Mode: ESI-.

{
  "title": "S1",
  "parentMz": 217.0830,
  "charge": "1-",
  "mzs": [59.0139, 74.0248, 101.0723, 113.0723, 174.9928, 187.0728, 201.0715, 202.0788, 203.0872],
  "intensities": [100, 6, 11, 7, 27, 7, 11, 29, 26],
  "ion": ["C2H3O2-", "C2H4NO2-", "C4H9N2O-", "C5H9N2O-", "", "C7H11N2O4- (loss of CH2O)", "", "", ""]
}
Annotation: Likely formula C8H14N2O5 ([M-H]-, ion C8H13N2O5-). Class: Carboxylic acids and derivatives. Estimated probability 0.99. RT = 3.0 min Collision energy 40.
Possible structures for C8H14N2O5 [M-H]- (probability): CC(=O)OCC(NC(=O)C(C)N)C(=O)O (in silico): 0.13; not listed: 0.87

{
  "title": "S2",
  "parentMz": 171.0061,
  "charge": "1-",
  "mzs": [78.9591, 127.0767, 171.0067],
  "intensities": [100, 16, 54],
  "ion": ["O3P- (loss of C3H8O3)", "", "C3H8O6P- (precursor)"]
}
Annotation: Ion formula C3H8O6P-; adduct and structure open. Estimated probability 0.92. RT = 4.3 min Collision energy 20.

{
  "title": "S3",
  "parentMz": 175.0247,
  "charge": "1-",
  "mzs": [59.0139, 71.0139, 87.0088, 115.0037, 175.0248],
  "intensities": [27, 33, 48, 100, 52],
  "ion": ["C2H3O2-", "C3H3O2-", "C3H3O3- (loss of C3H4O3)", "C4H3O4- (loss of C2H4O2)", "C6H7O6- (precursor)"]
}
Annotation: C6H8O6, seen as [M-H]-. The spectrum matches Ascorbic acid, O=C1OC(C(O)CO)C(O)=C1O (MSI level 2). Could also be OCC(O)c1oc(O)c(O)c1O. Compound class: Organoheterocyclic compounds > Dihydrofurans. RT = 4.4 min Collision energy 30.

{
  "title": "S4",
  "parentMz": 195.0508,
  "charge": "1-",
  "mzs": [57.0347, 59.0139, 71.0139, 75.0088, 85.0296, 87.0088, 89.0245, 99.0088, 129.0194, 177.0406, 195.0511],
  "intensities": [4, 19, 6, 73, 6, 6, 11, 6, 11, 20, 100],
  "ion": ["C3H5O-", "C2H3O2-", "C3H3O2-", "C2H3O3-", "C4H5O2-", "C3H3O3-", "C3H5O3-", "C4H3O3- (loss of C2H8O4)", "C5H5O4- (loss of CH6O3)", "C6H9O6- (loss of H2O)", "C6H11O7- (precursor)"]
}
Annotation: Tentative: Gluconic acid (C6H12O7, [M-H]-), O=C(O)C(O)C(O)C(O)C(O)CO, or a close isomer. Compound class: Organic oxygen compounds / Organooxygen compounds. RT = 4.3 min Collision energy 30.

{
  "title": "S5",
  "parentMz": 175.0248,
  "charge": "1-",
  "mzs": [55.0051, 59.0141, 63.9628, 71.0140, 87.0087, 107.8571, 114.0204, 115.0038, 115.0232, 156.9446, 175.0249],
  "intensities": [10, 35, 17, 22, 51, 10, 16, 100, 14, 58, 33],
  "ion": ["", "C2H3O2-", "", "C3H3O2-", "C3H3O3- (loss of C3H4O3)", "", "", "C4H3O4- (loss of C2H4O2)", "", "", "C6H7O6- (precursor)"]
}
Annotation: Ion formula C6H7O6-; adduct and structure open. Class: Dihydrofurans. Estimated probability 1.00. RT = 4.0 min Collision energy 30.

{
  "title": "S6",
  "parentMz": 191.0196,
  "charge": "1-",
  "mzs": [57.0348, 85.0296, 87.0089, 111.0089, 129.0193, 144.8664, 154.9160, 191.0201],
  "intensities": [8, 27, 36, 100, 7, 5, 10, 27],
  "ion": ["C3H5O-", "C4H5O2-", "C3H3O3-", "C5H3O3- (loss of CH4O4)", "C5H5O4- (loss of CH2O3)", "", "", "C6H7O7- (precursor)"]
}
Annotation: C6H8O7, seen as [M-H]-. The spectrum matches Citric acid, O=C(O)CC(O)(CC(=O)O)C(=O)O (MSI level 2). Belongs to Carboxylic acids and derivatives. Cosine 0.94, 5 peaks. RT = 3.3 min Collision energy 30.

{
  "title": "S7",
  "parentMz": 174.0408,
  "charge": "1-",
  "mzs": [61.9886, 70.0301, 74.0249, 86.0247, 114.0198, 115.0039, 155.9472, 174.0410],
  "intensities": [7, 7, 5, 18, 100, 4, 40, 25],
  "ion": ["", "C3H4NO-", "C2H4NO2-", "C3H4NO2- (loss of C3H4O3)", "C4H4NO3- (loss of C2H4O2)", "C4H3O4- (loss of C2H5NO)", "", "C6H8NO5- (precursor)"]
}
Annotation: Ion formula C6H8NO5-; adduct and structure open. Estimated probability 0.99. RT = 4.1 min Collision energy 40.

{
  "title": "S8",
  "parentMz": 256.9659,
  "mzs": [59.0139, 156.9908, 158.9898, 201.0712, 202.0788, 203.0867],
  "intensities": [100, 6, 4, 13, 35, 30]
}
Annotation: No confident match or formula. RT = 3.5 min Collision energy 40.

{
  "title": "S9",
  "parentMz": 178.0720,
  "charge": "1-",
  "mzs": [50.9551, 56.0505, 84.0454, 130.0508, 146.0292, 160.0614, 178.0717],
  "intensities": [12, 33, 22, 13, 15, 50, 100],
  "ion": ["", "C3H6N-", "C4H6NO- (loss of C2H6O4)", "C5H8NO3- (loss of CH4O2)", "", "C6H10NO4- (loss of H2O)", "C6H12NO5- (precursor)"]
}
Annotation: Ion formula C6H12NO5-; adduct and structure open. Estimated probability 0.99. RT = 3.3 min Collision energy 30.
Possible structures for C6H13NO5 [M-H]- (probability): Tricine, O=C(O)CNC(CO)(CO)CO: 0.29; 2-(2,3-dihydroxypropylamino)-3-hydroxypropanoic acid, O=C(O)C(CO)NCC(O)CO: 0.03; not listed: 0.68

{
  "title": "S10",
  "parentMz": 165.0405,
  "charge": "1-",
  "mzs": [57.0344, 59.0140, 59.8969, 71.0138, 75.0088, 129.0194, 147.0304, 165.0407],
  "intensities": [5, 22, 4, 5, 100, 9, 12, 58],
  "ion": ["C3H5O-", "C2H3O2-", "", "C3H3O2- (loss of C2H6O4)", "C2H3O3- (loss of C3H6O3)", "C5H5O4- (loss of 2 H2O)", "C5H7O5- (loss of H2O)", "C5H9O6- (precursor)"]
}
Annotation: Likely formula C5H10O6 ([M-H]-, ion C5H9O6-). Class: Organooxygen compounds. Estimated probability 0.98. RT = 4.1 min Collision energy 40.
Possible structures for C5H10O6 [M-H]- (probability): Xylonic acid, O=C(O)C(O)C(O)C(O)CO: 0.45; not listed: 0.55

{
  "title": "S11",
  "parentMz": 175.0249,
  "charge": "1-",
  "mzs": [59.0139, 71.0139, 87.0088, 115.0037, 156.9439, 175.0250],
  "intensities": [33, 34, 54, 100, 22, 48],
  "ion": ["C2H3O2-", "C3H3O2-", "C3H3O3- (loss of C3H4O3)", "C4H3O4- (loss of C2H4O2)", "", "C6H7O6- (precursor)"]
}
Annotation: Neutral formula C6H8O6 ([M-H]-); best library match Ascorbic acid, SMILES O=C1OC(C(O)CO)C(O)=C1O. The spectrum does not separate it from OCC(O)c1oc(O)c(O)c1O. Compound class: Dihydrofurans. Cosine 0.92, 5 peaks. RT = 4.1 min Collision energy 30.

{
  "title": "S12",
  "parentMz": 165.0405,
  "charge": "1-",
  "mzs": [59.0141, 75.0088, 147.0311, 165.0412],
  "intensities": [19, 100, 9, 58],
  "ion": ["C2H3O2-", "C2H3O3- (loss of C3H6O3)", "", "C5H9O6- (precursor)"]
}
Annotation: Likely formula C5H10O6 ([M-H]-, ion C5H9O6-). Class: Organooxygen compounds. Estimated probability 0.97. RT = 4.1 min Collision energy 40.
Possible structures for C5H10O6 [M-H]- (probability): Xylonic acid, O=C(O)C(O)C(O)C(O)CO: 0.45; not listed: 0.55

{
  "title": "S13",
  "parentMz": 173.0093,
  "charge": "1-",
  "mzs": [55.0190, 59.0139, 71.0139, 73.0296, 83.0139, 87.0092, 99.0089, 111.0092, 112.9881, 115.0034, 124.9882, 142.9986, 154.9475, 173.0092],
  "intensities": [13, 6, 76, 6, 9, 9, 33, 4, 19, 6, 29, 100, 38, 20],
  "ion": ["C3H3O-", "C2H3O2- acetate or sugar cross-ring ion", "C3H3O2-", "C3H5O2- (loss of C3O4)", "C4H3O2- (loss of C2H2O4)", "C3H3O3- (loss of C3H2O3)", "C4H3O3- (loss of C2H2O3)", "C5H3O3- (loss of CH2O3)", "C4HO4- from *C1OC(=O)C(=O)C1=O", "C4H3O4- (loss of C2H2O2)", "", "C5H3O5- (loss of CH2O)", "", "C6H5O6- (precursor)"]
}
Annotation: Putatively Dehydroascorbic acid (C6H6O6, [M-H]-): O=C1OC(C(O)CO)C(=O)C1=O. Compound class: Lactones. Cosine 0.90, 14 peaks. RT = 4.3 min Collision energy 40.

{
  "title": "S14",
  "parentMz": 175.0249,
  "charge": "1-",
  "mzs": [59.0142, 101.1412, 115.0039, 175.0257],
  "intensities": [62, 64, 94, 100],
  "ion": ["C2H3O2-", "", "C4H3O4- (loss of C2H4O2)", "C6H7O6- (precursor)"]
}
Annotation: Ion formula C6H7O6-; adduct and structure open. Estimated probability 1.00. RT = 3.9 min Collision energy 30.

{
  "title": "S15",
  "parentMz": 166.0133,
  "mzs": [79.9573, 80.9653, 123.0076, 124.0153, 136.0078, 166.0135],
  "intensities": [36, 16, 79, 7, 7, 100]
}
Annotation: No annotation. RT = 3.8 min Collision energy 40.

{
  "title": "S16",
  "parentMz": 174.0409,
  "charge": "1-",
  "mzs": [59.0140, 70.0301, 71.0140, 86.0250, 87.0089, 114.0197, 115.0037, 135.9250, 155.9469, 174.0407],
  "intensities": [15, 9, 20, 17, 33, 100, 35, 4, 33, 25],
  "ion": ["C2H3O2-", "C3H4NO-", "C3H3O2-", "C3H4NO2- (loss of C3H4O3)", "C3H3O3- (loss of C3H5NO2)", "C4H4NO3- (loss of C2H4O2)", "C4H3O4- (loss of C2H5NO)", "", "", "C6H8NO5- (precursor)"]
}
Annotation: Ion formula C6H8NO5-; adduct and structure open. Estimated probability 0.99. RT = 4.2 min Collision energy 40.

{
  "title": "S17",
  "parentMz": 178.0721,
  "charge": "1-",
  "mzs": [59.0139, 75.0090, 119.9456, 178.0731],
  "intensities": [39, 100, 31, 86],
  "ion": ["C2H3O2-", "C2H3O3-", "", "C6H12NO5- (precursor)"]
}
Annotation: Likely formula C6H13NO5 ([M-H]-, ion C6H12NO5-). Estimated probability 0.90. RT = 3.7 min Collision energy 30.
Possible structures for C6H13NO5 [M-H]- (probability): 6-amino-2,3,4-trihydroxyhexanoic acid, NCCC(O)C(O)C(O)C(=O)O: 0.13; 4-amino-2,3,5-trihydroxyhexanoic acid, CC(O)C(N)C(O)C(O)C(=O)O: 0.04; Glucosamine, NC1C(O)OC(CO)C(O)C1O: 0.03; not listed: 0.80

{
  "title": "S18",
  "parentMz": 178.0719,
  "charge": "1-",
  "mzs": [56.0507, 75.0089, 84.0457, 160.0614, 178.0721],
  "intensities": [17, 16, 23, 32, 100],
  "ion": ["C3H6N-", "C2H3O3-", "C4H6NO- (loss of C2H6O4)", "C6H10NO4- (loss of H2O)", "C6H12NO5- (precursor)"]
}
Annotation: Ion formula C6H12NO5-; adduct and structure open. Estimated probability 0.99. RT = 4.4 min Collision energy 30.
Possible structures for C6H13NO5 [M-H]- (probability): Tricine, O=C(O)CNC(CO)(CO)CO: 0.29; 2-(2,3-dihydroxypropylamino)-3-hydroxypropanoic acid, O=C(O)C(CO)NCC(O)CO: 0.03; not listed: 0.68

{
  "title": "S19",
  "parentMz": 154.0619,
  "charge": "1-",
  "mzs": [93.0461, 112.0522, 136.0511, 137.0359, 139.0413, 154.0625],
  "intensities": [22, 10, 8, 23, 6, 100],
  "ion": ["C5H5N2- (loss of CH3NO2)", "C4H6N3O- (loss of C2H2O)", "C6H6N3O- (loss of H2O)", "C6H5N2O2- (loss of NH3)", "", "C6H8N3O2- (precursor)"]
}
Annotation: Ion formula C6H8N3O2-; adduct and structure open. Class: Carboxylic acids and derivatives. Estimated probability 1.00. RT = 4.4 min Collision energy 30.

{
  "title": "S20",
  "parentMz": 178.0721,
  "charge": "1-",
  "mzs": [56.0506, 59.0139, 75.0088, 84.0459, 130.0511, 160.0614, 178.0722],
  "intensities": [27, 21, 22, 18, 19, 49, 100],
  "ion": ["C3H6N-", "C2H3O2-", "C2H3O3-", "C4H6NO- (loss of C2H6O4)", "C5H8NO3- (loss of CH4O2)", "C6H10NO4- (loss of H2O)", "C6H12NO5- (precursor)"]
}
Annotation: Ion formula C6H12NO5-; adduct and structure open. Estimated probability 1.00. RT = 4.2 min Collision energy 30.
Possible structures for C6H13NO5 [M-H]- (probability): Tricine, O=C(O)CNC(CO)(CO)CO: 0.49; 2-(2,3,4-trihydroxybutylamino)acetic acid, O=C(O)CNCC(O)C(O)CO: 0.13; O=C(O)C[N+]([O-])(CCO)CCO (in silico): 0.03; not listed: 0.35

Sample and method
Acquired on: Thermo Orbitrap Exploris 120
Preparation in this study: Colon (25 mg) homogenised in cold 80% methanol, dried, reconstituted; HILIC ( Premier ZHILIC) on Orbitrap Exploris 120, negative ESI, m/z 70-1050, pooled QC runs.
Run type: pooled QC
Sample: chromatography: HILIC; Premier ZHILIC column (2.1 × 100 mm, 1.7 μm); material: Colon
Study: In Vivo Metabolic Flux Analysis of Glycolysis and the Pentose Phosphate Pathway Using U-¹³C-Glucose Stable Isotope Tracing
